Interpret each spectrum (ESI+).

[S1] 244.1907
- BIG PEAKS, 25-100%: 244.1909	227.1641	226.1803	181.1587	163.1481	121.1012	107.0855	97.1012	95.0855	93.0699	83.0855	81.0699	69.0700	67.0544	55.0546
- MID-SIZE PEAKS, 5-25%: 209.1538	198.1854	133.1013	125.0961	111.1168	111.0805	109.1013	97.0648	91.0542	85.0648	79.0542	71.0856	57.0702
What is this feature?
Level 3: related to the [M+H]+ ion of Brassylic acid, O=C(O)CCCCCCCCCCCC(=O)O, with +HN -O (-0.9840 Da). 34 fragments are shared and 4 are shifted. Likely C13H25NO3, observed as [M+H]+. Most simply O replaced by NH (such as acid to amide), position undetermined. RT = 3.3 min.
Peaks:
55.0546: C4H7+
57.0702: C4H9+
67.0544: C5H7+
69.0700: C5H9+
71.0856: C5H11+
79.0542: C6H7+
81.0699: C6H9+
83.0855: C6H11+
85.0648: C5H9O+
91.0542: C7H7+
93.0699: C7H9+
95.0855: C7H11+
97.0648: C6H9O+
97.1012: C7H13+
107.0855: C8H11+
109.1013: C8H13+
111.0805: C7H11O+
121.1012: C9H13+
125.0961: C8H13O+
163.1481: C12H19+ (loss of CH7NO3)
181.1587: C12H21O+ (loss of CH5NO2)
198.1854: C12H24NO+ (loss of CH2O2)
209.1538: C13H21O2+ (loss of H2O + NH3)
226.1803: C13H24NO2+ (loss of H2O)
227.1641: C13H23O3+ (loss of NH3)
244.1909: precursor

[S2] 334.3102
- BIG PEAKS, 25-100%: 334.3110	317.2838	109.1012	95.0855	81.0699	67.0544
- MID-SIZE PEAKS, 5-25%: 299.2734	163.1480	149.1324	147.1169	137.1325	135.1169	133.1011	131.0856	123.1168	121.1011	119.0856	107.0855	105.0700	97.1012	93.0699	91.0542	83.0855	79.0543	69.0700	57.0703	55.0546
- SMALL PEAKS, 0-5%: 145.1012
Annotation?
Ion formula C22H40NO+; adduct and structure open. Class: Fatty Acyls. RT = 3.3 min.
Peaks:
55.0546: C4H7+
57.0703: C4H9+
67.0544: C5H7+
69.0700: C5H9+
79.0543: C6H7+
81.0699: C6H9+
83.0855: C6H11+
91.0542: C7H7+
93.0699: C7H9+
95.0855: C7H11+
97.1012: C7H13+
105.0700: C8H9+
107.0855: C8H11+
109.1012: C8H13+
119.0856: C9H11+
121.1011: C9H13+
123.1168: C9H15+
131.0856: C10H11+
133.1011: C10H13+
135.1169: C10H15+
137.1325: C10H17+
145.1012: C11H13+
147.1169: C11H15+
149.1324: C11H17+
163.1480: C12H19+
299.2734: C22H35+ (loss of H2O + NH3)
317.2838: C22H37O+ (loss of NH3)
334.3110: precursor

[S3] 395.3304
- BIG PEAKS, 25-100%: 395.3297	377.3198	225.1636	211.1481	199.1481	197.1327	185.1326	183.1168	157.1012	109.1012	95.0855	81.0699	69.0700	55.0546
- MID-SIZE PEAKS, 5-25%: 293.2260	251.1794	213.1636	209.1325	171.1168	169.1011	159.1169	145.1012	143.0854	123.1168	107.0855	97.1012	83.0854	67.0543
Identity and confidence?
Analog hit: Ergosterol | CC(C)C(C)C=CC(C)C1CCC2C3=CC=C4CC(O)CCC4(C)C3CCC21C | [M+H]+ | delta -2.0157 | -H2. (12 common, 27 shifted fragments) Formula C28H42O, [M+H]+. Most simply two fewer hydrogens (one more ring or double bond), position undetermined. The formula is firmer than the structure. RT = 3.3 min.
Peaks:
67.0543: C5H7+
69.0700: C5H9+
81.0699: C6H9+
83.0854: C6H11+
95.0855: C7H11+
107.0855: C8H11+
109.1012: C8H13+
123.1168: C9H15+
143.0854: C11H11+
145.1012: C11H13+
157.1012: C12H13+
159.1169: C12H15+
169.1011: C13H13+
171.1168: C13H15+
183.1168: C14H15+
185.1326: C14H17+
197.1327: C15H17+
199.1481: C15H19+
209.1325: C16H17+
211.1481: C16H19+
213.1636: C16H21+
225.1636: C17H21+
251.1794: C19H23+
293.2260: C22H29+
377.3198: C28H41+ (loss of H2O)
395.3297: precursor

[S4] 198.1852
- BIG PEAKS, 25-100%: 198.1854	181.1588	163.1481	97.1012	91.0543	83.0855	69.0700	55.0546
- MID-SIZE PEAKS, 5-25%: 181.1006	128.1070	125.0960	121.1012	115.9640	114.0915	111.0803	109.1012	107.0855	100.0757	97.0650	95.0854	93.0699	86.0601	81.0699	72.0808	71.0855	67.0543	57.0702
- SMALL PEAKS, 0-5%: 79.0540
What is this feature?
Ion formula C12H24NO+; adduct and structure open. Class: Fatty Acyls. Possibly an in-source product of S1. RT = 3.3 min.
Peaks:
55.0546: C4H7+
57.0702: C4H9+
67.0543: C5H7+
69.0700: C5H9+
71.0855: C5H11+
72.0808: C4H10N+
81.0699: C6H9+
83.0855: C6H11+
86.0601: C4H8NO+
91.0543: C7H7+
93.0699: C7H9+
95.0854: C7H11+
97.0650: C6H9O+
97.1012: C7H13+
100.0757: C5H10NO+ (loss of C7H14)
107.0855: C8H11+ (loss of C4H13NO)
109.1012: C8H13+ (loss of C4H11NO)
111.0803: C7H11O+ (loss of C5H13N)
114.0915: C6H12NO+ (loss of C6H12)
121.1012: C9H13+ (loss of C3H11NO)
125.0960: C8H13O+ (loss of C4H11N)
128.1070: C7H14NO+ (loss of C5H10)
163.1481: C12H19+ (loss of H2O + NH3)
181.1588: C12H21O+ (loss of NH3)
198.1854: precursor

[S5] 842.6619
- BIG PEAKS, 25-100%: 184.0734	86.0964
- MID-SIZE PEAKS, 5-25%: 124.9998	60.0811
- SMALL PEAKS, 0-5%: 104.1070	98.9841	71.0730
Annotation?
[M+H]+ of PC 40:2, C48H92NO8P (rule-based lipid annotation). Sum composition; the individual chains are not resolved. RT = 3.3 min.
Peaks:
60.0811: C3H10N+
86.0964: C5H12N+
124.9998: C2H6O4P+
184.0734: C5H15NO4P+

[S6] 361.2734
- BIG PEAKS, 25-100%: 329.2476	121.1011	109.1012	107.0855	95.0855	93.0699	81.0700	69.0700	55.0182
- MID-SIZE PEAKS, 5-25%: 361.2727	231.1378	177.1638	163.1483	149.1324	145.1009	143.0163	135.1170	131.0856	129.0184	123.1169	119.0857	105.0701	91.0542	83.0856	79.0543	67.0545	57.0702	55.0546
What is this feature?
Best ion formula, uncertain: C23H37O3+. RT = 3.3 min.
Chance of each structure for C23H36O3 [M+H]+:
CCC(C=CC(C)C1CCC2C3=CC(=O)OC3(OC)CCC21C)C(C)C: 0.31
other: 0.69
Peaks:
55.0182: C3H3O+
55.0546: C4H7+
57.0702: C4H9+
67.0545: C5H7+
69.0700: C5H9+
79.0543: C6H7+
81.0700: C6H9+
83.0856: C6H11+
91.0542: C7H7+
93.0699: C7H9+
95.0855: C7H11+
105.0701: C8H9+
107.0855: C8H11+
109.1012: C8H13+
119.0857: C9H11+
121.1011: C9H13+
123.1169: C9H15+
131.0856: C10H11+
135.1170: C10H15+
145.1009: C11H13+
149.1324: C11H17+
163.1483: C12H19+
177.1638: C13H21+
231.1378: C15H19O2+
329.2476: C22H33O2+ (loss of CH4O)
361.2727: precursor

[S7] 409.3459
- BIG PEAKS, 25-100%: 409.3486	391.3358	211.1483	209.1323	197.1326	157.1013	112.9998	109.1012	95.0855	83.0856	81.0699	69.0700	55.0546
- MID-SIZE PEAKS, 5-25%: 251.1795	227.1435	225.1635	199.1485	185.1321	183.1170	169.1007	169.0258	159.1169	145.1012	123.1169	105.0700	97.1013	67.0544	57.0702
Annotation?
Ion formula C29H45O+; adduct and structure open. Class: Steroids and steroid derivatives. RT = 3.4 min.
Peaks:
55.0546: C4H7+
57.0702: C4H9+
67.0544: C5H7+
69.0700: C5H9+
81.0699: C6H9+
83.0856: C6H11+
95.0855: C7H11+
97.1013: C7H13+
105.0700: C8H9+
109.1012: C8H13+
123.1169: C9H15+
145.1012: C11H13+
157.1013: C12H13+
159.1169: C12H15+
169.1007: C13H13+
183.1170: C14H15+
185.1321: C14H17+
197.1326: C15H17+
199.1485: C15H19+
209.1323: C16H17+
211.1483: C16H19+
225.1635: C17H21+
227.1435: C16H19O+
251.1795: C19H23+
391.3358: C29H43+ (loss of H2O)
409.3486: precursor

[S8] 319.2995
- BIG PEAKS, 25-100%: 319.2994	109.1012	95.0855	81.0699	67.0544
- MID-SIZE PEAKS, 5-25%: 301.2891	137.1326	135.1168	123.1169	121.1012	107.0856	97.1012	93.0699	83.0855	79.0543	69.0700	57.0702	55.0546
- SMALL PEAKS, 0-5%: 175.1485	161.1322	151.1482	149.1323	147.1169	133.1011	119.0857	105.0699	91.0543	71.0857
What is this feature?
Ion formula C22H39O+; adduct and structure open. Class: Fatty Acyls. RT = 3.4 min.
Peaks:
55.0546: C4H7+
57.0702: C4H9+
67.0544: C5H7+
69.0700: C5H9+
79.0543: C6H7+
81.0699: C6H9+
83.0855: C6H11+
91.0543: C7H7+
93.0699: C7H9+
95.0855: C7H11+
97.1012: C7H13+
105.0699: C8H9+
107.0856: C8H11+
109.1012: C8H13+
119.0857: C9H11+
121.1012: C9H13+
123.1169: C9H15+
133.1011: C10H13+
135.1168: C10H15+
137.1326: C10H17+
147.1169: C11H15+
149.1323: C11H17+
301.2891: C22H37+ (loss of H2O)
319.2994: precursor

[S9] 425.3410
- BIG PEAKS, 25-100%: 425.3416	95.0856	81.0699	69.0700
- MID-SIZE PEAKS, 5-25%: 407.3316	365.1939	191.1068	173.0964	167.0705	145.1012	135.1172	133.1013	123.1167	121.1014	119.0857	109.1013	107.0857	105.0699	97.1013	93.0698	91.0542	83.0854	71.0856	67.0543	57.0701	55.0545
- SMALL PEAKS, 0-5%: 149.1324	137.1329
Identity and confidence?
Ion formula C29H45O2+; adduct and structure open. RT = 3.5 min.
Peaks:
55.0545: C4H7+
57.0701: C4H9+
67.0543: C5H7+
69.0700: C5H9+
71.0856: C5H11+
81.0699: C6H9+
83.0854: C6H11+
91.0542: C7H7+
93.0698: C7H9+
95.0856: C7H11+
97.1013: C7H13+
105.0699: C8H9+
107.0857: C8H11+
109.1013: C8H13+
119.0857: C9H11+
121.1014: C9H13+
123.1167: C9H15+
133.1013: C10H13+
135.1172: C10H15+
137.1329: C10H17+
145.1012: C11H13+
149.1324: C11H17+
173.0964: C12H13O+
191.1068: C12H15O2+
407.3316: C29H43O+ (loss of H2O)
425.3416: precursor

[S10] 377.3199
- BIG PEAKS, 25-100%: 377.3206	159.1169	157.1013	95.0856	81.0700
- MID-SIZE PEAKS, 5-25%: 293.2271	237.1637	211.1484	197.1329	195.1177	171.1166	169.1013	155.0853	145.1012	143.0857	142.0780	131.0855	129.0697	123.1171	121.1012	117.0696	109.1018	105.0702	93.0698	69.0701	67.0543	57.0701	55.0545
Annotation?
Ion formula C28H41+; adduct and structure open. Class: Steroids and steroid derivatives. RT = 3.6 min.
Peaks:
55.0545: C4H7+
57.0701: C4H9+
67.0543: C5H7+
69.0701: C5H9+
81.0700: C6H9+
93.0698: C7H9+
95.0856: C7H11+
105.0702: C8H9+
109.1018: C8H13+
117.0696: C9H9+
121.1012: C9H13+
123.1171: C9H15+
129.0697: C10H9+
131.0855: C10H11+
142.0780: C11H10+•
143.0857: C11H11+
145.1012: C11H13+
155.0853: C12H11+
157.1013: C12H13+
159.1169: C12H15+
169.1013: C13H13+
171.1166: C13H15+
195.1177: C15H15+
197.1329: C15H17+
211.1484: C16H19+
237.1637: C18H21+
293.2271: C22H29+ (loss of C6H12)
377.3206: precursor

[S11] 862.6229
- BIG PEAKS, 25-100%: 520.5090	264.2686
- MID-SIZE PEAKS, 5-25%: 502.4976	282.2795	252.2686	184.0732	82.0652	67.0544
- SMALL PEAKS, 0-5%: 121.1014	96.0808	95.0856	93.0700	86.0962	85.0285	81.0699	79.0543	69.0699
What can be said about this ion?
C46H87NO13, [M+H]+: Hex2Cer 18:1;O2/16:0 or an isomer (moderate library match). Double-bond positions are not determined. (dihexosylceramide). RT = 3.6 min.
Peaks:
82.0652: C5H8N+
85.0285: C4H5O2+
93.0700: C7H9+
95.0856: C7H11+
252.2686: C17H34N+
264.2686: C18H34N+
282.2795: C18H36NO+
502.4976: C34H64NO+
520.5090: C34H66NO2+

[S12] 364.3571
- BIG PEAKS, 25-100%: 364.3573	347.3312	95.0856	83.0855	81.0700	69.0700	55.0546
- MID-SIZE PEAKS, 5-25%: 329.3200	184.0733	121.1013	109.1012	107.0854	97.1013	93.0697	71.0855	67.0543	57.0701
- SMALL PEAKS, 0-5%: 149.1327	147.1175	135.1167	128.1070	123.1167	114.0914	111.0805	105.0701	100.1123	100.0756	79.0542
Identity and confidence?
Ion formula C24H46NO+; adduct and structure open. RT = 3.6 min.
Peaks:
55.0546: C4H7+
57.0701: C4H9+
67.0543: C5H7+
69.0700: C5H9+
71.0855: C5H11+
79.0542: C6H7+
81.0700: C6H9+
83.0855: C6H11+
93.0697: C7H9+
95.0856: C7H11+
97.1013: C7H13+
100.0756: C5H10NO+
100.1123: C6H14N+
105.0701: C8H9+
107.0854: C8H11+
109.1012: C8H13+
111.0805: C7H11O+
114.0914: C6H12NO+
121.1013: C9H13+
123.1167: C9H15+
128.1070: C7H14NO+
135.1167: C10H15+
147.1175: C11H15+
149.1327: C11H17+
329.3200: C24H41+ (loss of H2O + NH3)
347.3312: C24H43O+ (loss of NH3)
364.3573: precursor

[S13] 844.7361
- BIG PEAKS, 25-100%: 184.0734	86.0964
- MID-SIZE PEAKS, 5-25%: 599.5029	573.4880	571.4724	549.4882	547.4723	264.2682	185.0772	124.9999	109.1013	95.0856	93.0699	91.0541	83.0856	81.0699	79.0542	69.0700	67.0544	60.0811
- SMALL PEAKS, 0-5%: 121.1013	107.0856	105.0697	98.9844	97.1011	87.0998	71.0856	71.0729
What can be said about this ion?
Formula only (level 4): ion C53H98NO6+; adduct uncertain. RT = 3.6 min.
Peaks:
60.0811: C3H10N+
67.0544: C5H7+
69.0700: C5H9+
71.0856: C5H11+
79.0542: C6H7+
81.0699: C6H9+
83.0856: C6H11+
86.0964: C5H12N+
91.0541: C7H7+
93.0699: C7H9+
95.0856: C7H11+
107.0856: C8H11+
109.1013: C8H13+
121.1013: C9H13+
184.0734: C9H12O4+•
264.2682: C18H34N+
547.4723: C35H63O4+
549.4882: C35H65O4+
571.4724: C37H63O4+
573.4880: C37H65O4+
599.5029: C39H67O4+

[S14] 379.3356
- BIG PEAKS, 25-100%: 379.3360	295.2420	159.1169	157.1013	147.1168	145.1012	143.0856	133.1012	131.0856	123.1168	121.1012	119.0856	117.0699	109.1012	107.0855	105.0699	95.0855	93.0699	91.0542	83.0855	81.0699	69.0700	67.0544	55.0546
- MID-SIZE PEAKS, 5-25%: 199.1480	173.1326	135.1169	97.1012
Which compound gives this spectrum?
Ion formula C28H43+; adduct and structure open. Class: Steroids and steroid derivatives. RT = 3.6 min.
Peaks:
55.0546: C4H7+
67.0544: C5H7+
69.0700: C5H9+
81.0699: C6H9+
83.0855: C6H11+
91.0542: C7H7+
93.0699: C7H9+
95.0855: C7H11+
97.1012: C7H13+
105.0699: C8H9+
107.0855: C8H11+
109.1012: C8H13+
117.0699: C9H9+
119.0856: C9H11+
121.1012: C9H13+
123.1168: C9H15+
131.0856: C10H11+
133.1012: C10H13+
135.1169: C10H15+
143.0856: C11H11+
145.1012: C11H13+
147.1168: C11H15+
157.1013: C12H13+
159.1169: C12H15+
173.1326: C13H17+
199.1480: C15H19+
295.2420: C22H31+ (loss of C6H12)
379.3360: precursor

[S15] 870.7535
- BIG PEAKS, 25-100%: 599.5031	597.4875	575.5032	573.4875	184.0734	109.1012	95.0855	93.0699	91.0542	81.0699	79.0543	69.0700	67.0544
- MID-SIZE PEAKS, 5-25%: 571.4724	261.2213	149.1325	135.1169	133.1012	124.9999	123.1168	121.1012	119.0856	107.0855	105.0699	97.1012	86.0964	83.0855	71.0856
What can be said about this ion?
Level 4: C55H100NO6+. RT = 3.8 min.
Peaks:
67.0544: C5H7+
69.0700: C5H9+
71.0856: C5H11+
79.0543: C6H7+
81.0699: C6H9+
83.0855: C6H11+
86.0964: C5H12N+
91.0542: C7H7+
93.0699: C7H9+
95.0855: C7H11+
97.1012: C7H13+
105.0699: C8H9+
107.0855: C8H11+
109.1012: C8H13+
119.0856: C9H11+
121.1012: C9H13+
123.1168: C9H15+
133.1012: C10H13+
135.1169: C10H15+
149.1325: C11H17+
184.0734: C9H12O4+•
261.2213: C18H29O+
571.4724: C37H63O4+
573.4875: C37H65O4+
575.5032: C37H67O4+
597.4875: C39H65O4+
599.5031: C39H67O4+

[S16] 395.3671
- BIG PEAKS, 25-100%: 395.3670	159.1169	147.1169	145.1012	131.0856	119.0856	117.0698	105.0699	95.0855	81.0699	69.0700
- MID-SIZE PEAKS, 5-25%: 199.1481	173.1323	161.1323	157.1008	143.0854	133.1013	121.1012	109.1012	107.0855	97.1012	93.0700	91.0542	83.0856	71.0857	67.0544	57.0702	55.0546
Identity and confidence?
Ion formula C29H47+; adduct and structure open. Class: Steroids and steroid derivatives. RT = 3.9 min.
Peaks:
55.0546: C4H7+
57.0702: C4H9+
67.0544: C5H7+
69.0700: C5H9+
71.0857: C5H11+
81.0699: C6H9+
83.0856: C6H11+
91.0542: C7H7+
93.0700: C7H9+
95.0855: C7H11+
97.1012: C7H13+
105.0699: C8H9+
107.0855: C8H11+
109.1012: C8H13+
117.0698: C9H9+
119.0856: C9H11+
121.1012: C9H13+
131.0856: C10H11+
133.1013: C10H13+
143.0854: C11H11+
145.1012: C11H13+
147.1169: C11H15+
157.1008: C12H13+
159.1169: C12H15+
161.1323: C12H17+
173.1323: C13H17+
199.1481: C15H19+
395.3670: precursor

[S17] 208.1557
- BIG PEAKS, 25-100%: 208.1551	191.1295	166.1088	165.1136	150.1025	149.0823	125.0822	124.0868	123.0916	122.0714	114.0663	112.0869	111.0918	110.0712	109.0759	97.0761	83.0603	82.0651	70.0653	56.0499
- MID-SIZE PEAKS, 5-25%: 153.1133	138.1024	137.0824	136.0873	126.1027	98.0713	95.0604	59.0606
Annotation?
Ion formula C10H18N5+; adduct and structure open. RT = 4.3 min.
Peaks:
56.0499: C3H6N+
59.0606: C2H7N2+
70.0653: C4H8N+
82.0651: C5H8N+
83.0603: C4H7N2+
95.0604: C5H7N2+
97.0761: C5H9N2+
98.0713: C4H8N3+
109.0759: C6H9N2+ (loss of C4H9N3)
110.0712: C5H8N3+ (loss of C5H10N2)
111.0918: C6H11N2+ (loss of C4H7N3)
112.0869: C5H10N3+ (loss of C5H8N2)
122.0714: C6H8N3+ (loss of C4H10N2)
123.0916: C7H11N2+ (loss of C3H7N3)
124.0868: C6H10N3+ (loss of C4H8N2)
125.0822: C5H9N4+ (loss of C5H9N)
126.1027: C6H12N3+ (loss of C4H6N2)
136.0873: C7H10N3+ (loss of C3H8N2)
137.0824: C6H9N4+ (loss of C4H9N)
138.1024: C7H12N3+ (loss of C3H6N2)
149.0823: C7H9N4+ (loss of C3H9N)
150.1025: C8H12N3+ (loss of C2H6N2)
153.1133: C7H13N4+ (loss of C3H5N)
165.1136: C8H13N4+ (loss of C2H5N)
166.1088: C7H12N5+ (loss of C3H6)
191.1295: C10H15N4+ (loss of NH3)
208.1551: precursor

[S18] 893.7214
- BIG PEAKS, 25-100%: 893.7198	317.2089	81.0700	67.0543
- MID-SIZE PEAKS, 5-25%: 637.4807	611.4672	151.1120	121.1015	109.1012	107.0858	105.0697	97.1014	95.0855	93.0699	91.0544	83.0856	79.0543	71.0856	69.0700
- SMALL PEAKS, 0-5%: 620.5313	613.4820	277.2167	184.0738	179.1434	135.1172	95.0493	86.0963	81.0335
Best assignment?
Best ion formula, uncertain: C55H98NaO7+. RT = 4.3 min.
Peaks:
67.0543: C5H7+
69.0700: C5H9+
71.0856: C5H11+
79.0543: C6H7+
81.0335: C5H5O+
81.0700: C6H9+
83.0856: C6H11+
91.0544: C7H7+
93.0699: C7H9+
95.0493: C6H7O+
95.0855: C7H11+
97.1014: C7H13+
105.0697: C8H9+
107.0858: C8H11+
109.1012: C8H13+
121.1015: C9H13+
135.1172: C10H15+
151.1120: C10H15O+
179.1434: C12H19O+
277.2167: C18H29O2+
317.2089: C18H30NaO3+
611.4672: C39H63O5+
637.4807: C39H66NaO5+
893.7198: precursor

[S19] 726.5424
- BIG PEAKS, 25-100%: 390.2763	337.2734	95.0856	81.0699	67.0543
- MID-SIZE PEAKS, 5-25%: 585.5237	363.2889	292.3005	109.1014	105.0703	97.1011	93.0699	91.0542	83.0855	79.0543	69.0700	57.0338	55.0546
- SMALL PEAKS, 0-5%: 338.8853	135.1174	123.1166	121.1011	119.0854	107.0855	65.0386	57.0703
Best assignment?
[M+H]+ of PE O-36:4, C41H76NO7P. RT = 4.4 min.
Peaks:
55.0546: C4H7+
57.0338: C3H5O+
67.0543: C5H7+
69.0700: C5H9+
79.0543: C6H7+
81.0699: C6H9+
83.0855: C6H11+
91.0542: C7H7+
93.0699: C7H9+
95.0856: C7H11+
97.1011: C7H13+
105.0703: C8H9+
109.1014: C8H13+
292.3005: C20H38N+
337.2734: C21H37O3+
363.2889: C23H39O3+
390.2763: C20H41NO4P+
585.5237: C39H69O3+

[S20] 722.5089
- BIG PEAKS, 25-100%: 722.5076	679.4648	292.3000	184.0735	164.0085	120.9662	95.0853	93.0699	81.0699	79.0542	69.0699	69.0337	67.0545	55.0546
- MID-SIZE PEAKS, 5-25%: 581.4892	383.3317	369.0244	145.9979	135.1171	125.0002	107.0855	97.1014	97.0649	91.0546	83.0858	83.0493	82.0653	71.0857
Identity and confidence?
Ion formula C39H74NNaO7P+; adduct and structure open. Class: Glycerophospholipids. RT = 4.5 min.
Peaks:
55.0546: C4H7+
67.0545: C5H7+
69.0337: C4H5O+
69.0699: C5H9+
71.0857: C5H11+
79.0542: C6H7+
81.0699: C6H9+
82.0653: C5H8N+
83.0493: C5H7O+
83.0858: C6H11+
91.0546: C7H7+
93.0699: C7H9+
95.0853: C7H11+
97.0649: C6H9O+
97.1014: C7H13+
107.0855: C8H11+
135.1171: C10H15+
145.9979: C2H6NNaO3P+
164.0085: C2H8NNaO4P+
292.3000: C20H38N+
383.3317: C27H43O+
581.4892: C37H66NaO3+
722.5076: precursor

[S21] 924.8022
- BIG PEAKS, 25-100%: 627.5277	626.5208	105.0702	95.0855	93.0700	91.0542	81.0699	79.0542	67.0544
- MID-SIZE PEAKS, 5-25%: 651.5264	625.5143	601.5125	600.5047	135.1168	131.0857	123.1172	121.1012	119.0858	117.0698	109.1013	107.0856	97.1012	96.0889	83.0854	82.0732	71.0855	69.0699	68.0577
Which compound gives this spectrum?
Best ion formula, uncertain: C59H106NO6+. RT = 4.7 min.
Peaks:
67.0544: C5H7+
69.0699: C5H9+
71.0855: C5H11+
79.0542: C6H7+
81.0699: C6H9+
83.0854: C6H11+
91.0542: C7H7+
93.0700: C7H9+
95.0855: C7H11+
97.1012: C7H13+
105.0702: C8H9+
107.0856: C8H11+
109.1013: C8H13+
117.0698: C9H9+
119.0858: C9H11+
121.1012: C9H13+
123.1172: C9H15+
131.0857: C10H11+
135.1168: C10H15+

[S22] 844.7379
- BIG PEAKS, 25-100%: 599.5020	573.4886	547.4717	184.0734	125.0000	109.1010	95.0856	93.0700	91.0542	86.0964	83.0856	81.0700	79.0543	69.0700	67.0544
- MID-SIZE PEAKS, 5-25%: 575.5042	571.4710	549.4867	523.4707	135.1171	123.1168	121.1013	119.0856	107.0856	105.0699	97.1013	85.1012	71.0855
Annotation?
The ion is best explained as C53H98NO6+. RT = 4.7 min.
Peaks:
67.0544: C5H7+
69.0700: C5H9+
71.0855: C5H11+
79.0543: C6H7+
81.0700: C6H9+
83.0856: C6H11+
85.1012: C6H13+
86.0964: C5H12N+
91.0542: C7H7+
93.0700: C7H9+
95.0856: C7H11+
97.1013: C7H13+
105.0699: C8H9+
107.0856: C8H11+
109.1010: C8H13+
119.0856: C9H11+
121.1013: C9H13+
123.1168: C9H15+
135.1171: C10H15+
184.0734: C9H12O4+•
523.4707: C33H63O4+
547.4717: C35H63O4+
549.4867: C35H65O4+
571.4710: C37H63O4+
573.4886: C37H65O4+
575.5042: C37H67O4+
599.5020: C39H67O4+

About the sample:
Species: Mus musculus
Mass spectrometer: Q Exactive
Preparation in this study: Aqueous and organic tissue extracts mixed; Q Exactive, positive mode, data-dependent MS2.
Extract: aqueous and organic extracts mixed
Method: Q Exactive, positive mode, ddMS2
Material: oesophagus tissue
Study: Mice GIMap Oesophagus Positive
MassIVE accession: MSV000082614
